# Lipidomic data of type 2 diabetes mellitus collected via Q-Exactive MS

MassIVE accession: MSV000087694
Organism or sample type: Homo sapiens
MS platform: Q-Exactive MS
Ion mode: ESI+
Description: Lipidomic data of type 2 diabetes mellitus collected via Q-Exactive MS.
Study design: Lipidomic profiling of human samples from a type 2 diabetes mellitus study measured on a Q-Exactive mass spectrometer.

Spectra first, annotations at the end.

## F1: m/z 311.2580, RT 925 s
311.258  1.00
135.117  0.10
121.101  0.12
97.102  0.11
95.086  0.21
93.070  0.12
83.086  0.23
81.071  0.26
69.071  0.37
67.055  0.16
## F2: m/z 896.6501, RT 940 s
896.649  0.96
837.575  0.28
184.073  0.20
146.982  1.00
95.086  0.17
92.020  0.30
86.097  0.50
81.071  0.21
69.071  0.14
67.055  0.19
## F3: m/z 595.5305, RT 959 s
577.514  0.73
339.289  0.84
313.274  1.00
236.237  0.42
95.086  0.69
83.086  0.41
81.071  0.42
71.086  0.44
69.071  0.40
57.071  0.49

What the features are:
F1 (311.2580): Composition C19H35O3+; not identified further. Likely class: Glycerolipids. May be an in-source fragment.
Peak assignments: 67.055 C5H7+; 69.071 C5H9+; 81.071 C6H9+; 83.086 C6H11+; 93.070 C7H9+; 95.086 C7H11+; 97.102 C7H13+; 121.101 C9H13+; 135.117 C10H15+; 311.258 C19H35O3+ (precursor)
F2 (896.6501): Lipid PC O-44:7 (C52H92NO7P, [M+Na]+); chains and positions are not fixed. Another ion of the same compound would help confirm this.
Peak assignments: 67.055 C5H7+; 69.071 C5H9+; 81.071 C6H9+; 86.097 C5H12N+; 95.086 C7H11+; 146.982 C2H5NaO4P+; 896.649 C52H92NNaO7P+ (precursor)
F3 (595.5305): C37H71O5+; most likely C37H70O5 as [M+H]+. No structure assigned. Likely class: Glycerolipids. (p = 0.95).
Peak assignments: 57.071 C4H9+; 69.071 C5H9+; 71.086 C5H11+; 81.071 C6H9+; 83.086 C6H11+; 95.086 C7H11+; 313.274 C19H37O3+
